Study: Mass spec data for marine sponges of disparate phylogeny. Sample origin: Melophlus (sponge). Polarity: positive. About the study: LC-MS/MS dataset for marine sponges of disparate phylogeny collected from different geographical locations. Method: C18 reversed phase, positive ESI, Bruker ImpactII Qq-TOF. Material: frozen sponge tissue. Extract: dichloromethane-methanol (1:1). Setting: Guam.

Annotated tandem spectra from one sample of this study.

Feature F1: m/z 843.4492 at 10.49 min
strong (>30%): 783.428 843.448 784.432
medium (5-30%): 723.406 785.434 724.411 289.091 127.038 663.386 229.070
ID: Ion C44H68NaO14+, likely [M+Na]+ of C44H68O14; structure open. (p = 0.93).
Fragment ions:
  843.448 precursor
  783.428 C42H64NaO12+ (C2H4O2 lost)
  663.386 C38H56NaO8+
  289.091 C12H17O8+
  229.070 C10H13O6+
  127.038 C6H7O3+

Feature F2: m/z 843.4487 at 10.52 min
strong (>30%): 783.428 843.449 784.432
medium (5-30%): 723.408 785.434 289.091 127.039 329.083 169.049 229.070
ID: Ion C44H68NaO14+, likely [M+Na]+ of C44H68O14; structure open. (p = 0.93).
Fragment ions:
  843.449 precursor
  783.428 C42H64NaO12+ (C2H4O2 lost)
  289.091 C12H17O8+
  229.070 C10H13O6+
  169.049 C8H9O4+
  127.039 C6H7O3+

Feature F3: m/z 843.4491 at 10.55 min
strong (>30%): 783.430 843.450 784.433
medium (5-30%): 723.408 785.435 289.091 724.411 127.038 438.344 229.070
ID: Ion C44H68NaO14+, likely [M+Na]+ of C44H68O14; structure open. (p = 0.93).
Fragment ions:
  843.450 precursor
  289.091 C12H17O8+
  229.070 C10H13O6+
  127.038 C6H7O3+

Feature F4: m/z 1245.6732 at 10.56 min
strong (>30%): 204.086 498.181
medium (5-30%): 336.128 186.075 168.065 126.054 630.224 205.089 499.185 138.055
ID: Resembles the [M+H]+ spectrum of Sarasinoside G (CC(=O)NC1C(OC2COC(OC3CCC4(C)C5=CCC6(C)C(C(C)CC(=O)C=C(C)C)CCC6(C)C5CCC4C3(C)C)C(OC3OC(COC4OCC(O)C(O)C4OC4OC(CO)C(O)C(O)C4O)C(O)C(O)C3NC(C)=O)C2O)OC(CO)C(O)C1O, m/z 1273.6688); the precursor differs by -CO. 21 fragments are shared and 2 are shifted. Likely C61H100N2O24, observed as [M+H]+.
Fragment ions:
  336.128 C13H22NO9+
  204.086 C8H14NO5+
  186.075 C8H12NO4+
  168.065 C8H10NO3+
  138.055 C7H8NO2+
  126.054 C6H8NO2+

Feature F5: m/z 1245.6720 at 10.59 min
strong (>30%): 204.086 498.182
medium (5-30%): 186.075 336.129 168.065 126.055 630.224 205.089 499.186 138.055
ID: Level 3: related to the [M+H]+ ion of Sarasinoside G, CC(=O)NC1C(OC2COC(OC3CCC4(C)C5=CCC6(C)C(C(C)CC(=O)C=C(C)C)CCC6(C)C5CCC4C3(C)C)C(OC3OC(COC4OCC(O)C(O)C4OC4OC(CO)C(O)C(O)C4O)C(O)C(O)C3NC(C)=O)C2O)OC(CO)C(O)C1O, with -CO (-27.9949 Da). (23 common, 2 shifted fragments) Likely C61H100N2O24, observed as [M+H]+.
Fragment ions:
  336.129 C13H22NO9+
  204.086 C8H14NO5+
  186.075 C8H12NO4+
  168.065 C8H10NO3+
  138.055 C7H8NO2+
  126.055 C6H8NO2+

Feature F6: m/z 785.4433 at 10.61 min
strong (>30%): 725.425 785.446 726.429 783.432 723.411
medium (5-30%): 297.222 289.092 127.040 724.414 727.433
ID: Ion C42H66NaO12+, likely [M+Na]+ of C42H66O12; structure open. (p = 0.96).
Fragment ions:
  785.446 precursor
  297.222 C21H29O+
  289.092 C12H17O8+
  127.040 C6H7O3+

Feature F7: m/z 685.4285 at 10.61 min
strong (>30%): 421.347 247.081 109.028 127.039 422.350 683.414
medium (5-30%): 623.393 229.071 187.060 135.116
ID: The ion is C40H61O9+. (p = 0.93).
Fragment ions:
  623.393 C38H55O7+ (C2H6O2 lost)
  421.347 C30H45O+
  247.081 C10H15O7+
  229.071 C10H13O6+
  187.060 C8H11O5+
  135.116 C10H15+
  127.039 C6H7O3+
  109.028 C6H5O2+

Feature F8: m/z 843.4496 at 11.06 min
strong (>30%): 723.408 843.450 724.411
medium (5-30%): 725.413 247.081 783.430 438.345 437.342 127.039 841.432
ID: Ion C44H68NaO14+, likely [M+Na]+ of C44H68O14; structure open. (p = 0.98).
Fragment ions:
  843.450 precursor
  437.342 C30H45O2+
  247.081 C10H15O7+
  127.039 C6H7O3+

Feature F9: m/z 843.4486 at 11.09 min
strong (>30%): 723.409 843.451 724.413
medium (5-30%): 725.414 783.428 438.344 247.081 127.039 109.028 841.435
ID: Ion C44H68NaO14+, likely [M+Na]+ of C44H68O14; structure open. (p = 0.97).
Fragment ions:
  843.451 precursor
  783.428 C42H64NaO12+ (C2H4O2 lost)
  247.081 C10H15O7+
  127.039 C6H7O3+
  109.028 C6H5O2+

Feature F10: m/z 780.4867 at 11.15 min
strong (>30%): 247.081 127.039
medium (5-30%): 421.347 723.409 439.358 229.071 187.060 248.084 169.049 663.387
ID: Ion C42H70NO12+, likely [M+NH4]+ of C42H66O12; structure open. Class: Prenol lipids. (p = 0.98).
Fragment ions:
  663.387 C40H55O8+
  439.358 C30H47O2+
  421.347 C30H45O+
  247.081 C10H15O7+
  229.071 C10H13O6+
  187.060 C8H11O5+
  169.049 C8H9O4+
  127.039 C6H7O3+

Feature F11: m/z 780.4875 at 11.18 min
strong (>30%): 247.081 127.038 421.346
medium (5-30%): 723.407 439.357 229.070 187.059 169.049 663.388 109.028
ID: Ion C42H70NO12+, likely [M+NH4]+ of C42H66O12; structure open. (p = 0.98).
Fragment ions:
  663.388 C40H55O8+
  439.357 C30H47O2+
  421.346 C30H45O+
  247.081 C10H15O7+
  229.070 C10H13O6+
  187.059 C8H11O5+
  169.049 C8H9O4+
  127.038 C6H7O3+
  109.028 C6H5O2+

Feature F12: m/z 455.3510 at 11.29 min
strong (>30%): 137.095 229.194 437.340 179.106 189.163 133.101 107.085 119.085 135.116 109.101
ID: The ion is C30H47O3+. Class: Prenol lipids. (p = 1.00).
Fragment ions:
  437.340 C30H45O2+ (H2O lost)
  229.194 C17H25+
  189.163 C14H21+
  179.106 C11H15O2+
  137.095 C9H13O+
  135.116 C10H15+
  133.101 C10H13+
  119.085 C9H11+
  109.101 C8H13+
  107.085 C8H11+

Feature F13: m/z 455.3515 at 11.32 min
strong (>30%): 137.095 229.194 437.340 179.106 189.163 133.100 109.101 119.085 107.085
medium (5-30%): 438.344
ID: The ion is C30H47O3+. (p = 1.00).
Fragment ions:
  437.340 C30H45O2+ (H2O lost)
  229.194 C17H25+
  189.163 C14H21+
  179.106 C11H15O2+
  137.095 C9H13O+
  133.100 C10H13+
  119.085 C9H11+
  109.101 C8H13+
  107.085 C8H11+

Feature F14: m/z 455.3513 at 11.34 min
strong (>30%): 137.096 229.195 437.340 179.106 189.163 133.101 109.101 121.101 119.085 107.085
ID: The ion is C30H47O3+. (p = 1.00).
Fragment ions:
  437.340 C30H45O2+ (H2O lost)
  229.195 C17H25+
  189.163 C14H21+
  179.106 C11H15O2+
  137.096 C9H13O+
  133.101 C10H13+
  121.101 C9H13+
  119.085 C9H11+
  109.101 C8H13+
  107.085 C8H11+

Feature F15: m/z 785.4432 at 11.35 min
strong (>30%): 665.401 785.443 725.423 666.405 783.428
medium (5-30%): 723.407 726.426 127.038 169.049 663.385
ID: Ion C42H66NaO12+, likely [M+Na]+ of C42H66O12; structure open. (p = 0.96).
Fragment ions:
  785.443 precursor
  169.049 C8H9O4+
  127.038 C6H7O3+

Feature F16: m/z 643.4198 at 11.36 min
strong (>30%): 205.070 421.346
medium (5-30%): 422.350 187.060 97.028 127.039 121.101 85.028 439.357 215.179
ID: The ion is C38H59O8+. (p = 0.99).
Fragment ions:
  439.357 C30H47O2+
  421.346 C30H45O+
  215.179 C16H23+
  205.070 C8H13O6+
  187.060 C8H11O5+
  127.039 C6H7O3+
  121.101 C9H13+
  97.028 C5H5O2+
  85.028 C4H5O2+

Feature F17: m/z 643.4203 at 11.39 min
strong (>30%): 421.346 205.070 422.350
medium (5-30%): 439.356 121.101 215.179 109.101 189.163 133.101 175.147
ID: The ion is C38H59O8+. (p = 0.99).
Fragment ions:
  439.356 C30H47O2+
  421.346 C30H45O+
  215.179 C16H23+
  205.070 C8H13O6+
  189.163 C14H21+
  175.147 C13H19+
  133.101 C10H13+
  121.101 C9H13+
  109.101 C8H13+

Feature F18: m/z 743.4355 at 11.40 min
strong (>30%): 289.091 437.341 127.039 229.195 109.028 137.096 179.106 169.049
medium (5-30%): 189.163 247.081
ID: The ion is C42H63O11+. (p = 0.93).
Fragment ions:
  437.341 C30H45O2+
  289.091 C12H17O8+
  247.081 C10H15O7+
  229.195 C17H25+
  189.163 C14H21+
  179.106 C11H15O2+
  169.049 C8H9O4+
  137.096 C9H13O+
  127.039 C6H7O3+
  109.028 C6H5O2+

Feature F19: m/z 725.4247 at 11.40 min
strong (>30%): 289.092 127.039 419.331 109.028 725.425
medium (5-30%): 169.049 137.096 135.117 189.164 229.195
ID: The ion is C42H61O10+. (p = 0.94).
Fragment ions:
  725.425 precursor
  419.331 C30H43O+
  289.092 C12H17O8+
  229.195 C17H25+
  189.164 C14H21+
  169.049 C8H9O4+
  137.096 C9H13O+
  135.117 C10H15+
  127.039 C6H7O3+
  109.028 C6H5O2+

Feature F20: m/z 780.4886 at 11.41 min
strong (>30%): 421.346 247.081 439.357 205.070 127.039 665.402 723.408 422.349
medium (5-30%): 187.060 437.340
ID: The ion is C42H70NO12+. Class: Prenol lipids. (p = 0.99).
Fragment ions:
  665.402 C40H57O8+
  439.357 C30H47O2+
  437.340 C30H45O2+
  421.346 C30H45O+
  247.081 C10H15O7+
  205.070 C8H13O6+
  187.060 C8H11O5+
  127.039 C6H7O3+

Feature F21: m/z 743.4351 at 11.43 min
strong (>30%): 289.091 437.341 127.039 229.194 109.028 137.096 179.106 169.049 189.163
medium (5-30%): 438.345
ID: The ion is C42H63O11+. (p = 0.93).
Fragment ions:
  437.341 C30H45O2+
  289.091 C12H17O8+
  229.194 C17H25+
  189.163 C14H21+
  179.106 C11H15O2+
  169.049 C8H9O4+
  137.096 C9H13O+
  127.039 C6H7O3+
  109.028 C6H5O2+

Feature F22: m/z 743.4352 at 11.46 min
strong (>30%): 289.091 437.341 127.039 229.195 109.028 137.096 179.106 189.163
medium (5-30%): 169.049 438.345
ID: The ion is C42H63O11+. (p = 0.93).
Fragment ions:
  437.341 C30H45O2+
  289.091 C12H17O8+
  229.195 C17H25+
  189.163 C14H21+
  179.106 C11H15O2+
  169.049 C8H9O4+
  137.096 C9H13O+
  127.039 C6H7O3+
  109.028 C6H5O2+

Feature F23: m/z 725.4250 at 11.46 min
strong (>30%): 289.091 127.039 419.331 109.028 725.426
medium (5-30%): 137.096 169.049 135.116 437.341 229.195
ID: The ion is C42H61O10+. (p = 0.94).
Fragment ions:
  725.426 precursor
  437.341 C30H45O2+
  419.331 C30H43O+
  289.091 C12H17O8+
  229.195 C17H25+
  169.049 C8H9O4+
  137.096 C9H13O+
  135.116 C10H15+
  127.039 C6H7O3+
  109.028 C6H5O2+

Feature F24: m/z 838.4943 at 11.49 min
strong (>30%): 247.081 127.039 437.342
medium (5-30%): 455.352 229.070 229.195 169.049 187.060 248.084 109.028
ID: Ion C44H72NO14+, likely [M+NH4]+ of C44H68O14; structure open. Class: Prenol lipids. (p = 0.96).
Fragment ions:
  455.352 C30H47O3+
  437.342 C30H45O2+
  247.081 C10H15O7+
  229.195 C17H25+
  229.070 C10H13O6+
  187.060 C8H11O5+
  169.049 C8H9O4+
  127.039 C6H7O3+
  109.028 C6H5O2+

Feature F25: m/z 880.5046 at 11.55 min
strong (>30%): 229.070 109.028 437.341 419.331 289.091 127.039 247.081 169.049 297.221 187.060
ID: Ion C46H74NO15+, likely [M+NH4]+ of C46H70O15; structure open. (p = 0.98).
Fragment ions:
  437.341 C30H45O2+
  419.331 C30H43O+
  297.221 C21H29O+
  289.091 C12H17O8+
  247.081 C10H15O7+
  229.070 C10H13O6+
  187.060 C8H11O5+
  169.049 C8H9O4+
  127.039 C6H7O3+
  109.028 C6H5O2+

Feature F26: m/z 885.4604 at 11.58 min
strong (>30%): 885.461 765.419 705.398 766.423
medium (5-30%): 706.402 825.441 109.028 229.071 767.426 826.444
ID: Ion C46H70NaO15+, likely [M+Na]+ of C46H70O15; structure open. (p = 0.97).
Fragment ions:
  885.461 precursor
  705.398 C40H58NaO9+
  229.071 C10H13O6+
  109.028 C6H5O2+

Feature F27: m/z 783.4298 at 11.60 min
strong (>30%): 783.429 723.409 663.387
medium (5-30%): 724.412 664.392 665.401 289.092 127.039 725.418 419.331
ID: Ion C42H64NaO12+, likely [M+Na]+ of C42H64O12; structure open. (p = 0.95).
Fragment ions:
  783.429 precursor
  419.331 C30H43O+
  289.092 C12H17O8+
  127.039 C6H7O3+

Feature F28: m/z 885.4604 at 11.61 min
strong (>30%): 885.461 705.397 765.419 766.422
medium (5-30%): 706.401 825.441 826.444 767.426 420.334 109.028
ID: Ion C46H70NaO15+, likely [M+Na]+ of C46H70O15; structure open. (p = 0.97).
Fragment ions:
  885.461 precursor
  705.397 C40H58NaO9+
  109.028 C6H5O2+

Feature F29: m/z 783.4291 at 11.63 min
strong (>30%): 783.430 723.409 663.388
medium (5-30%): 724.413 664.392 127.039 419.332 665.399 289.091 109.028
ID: Ion C42H64NaO12+, likely [M+Na]+ of C42H64O12; structure open. (p = 0.94).
Fragment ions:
  783.430 precursor
  419.332 C30H43O+
  289.091 C12H17O8+
  127.039 C6H7O3+
  109.028 C6H5O2+

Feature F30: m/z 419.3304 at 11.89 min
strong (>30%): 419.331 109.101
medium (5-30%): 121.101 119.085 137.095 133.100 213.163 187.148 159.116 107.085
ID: Best ion formula, uncertain: C30H43O+. (p = 0.76).
Fragment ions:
  419.331 precursor
  213.163 C16H21+
  187.148 C14H19+
  159.116 C12H15+
  137.095 C9H13O+
  133.100 C10H13+
  121.101 C9H13+
  119.085 C9H11+
  109.101 C8H13+
  107.085 C8H11+
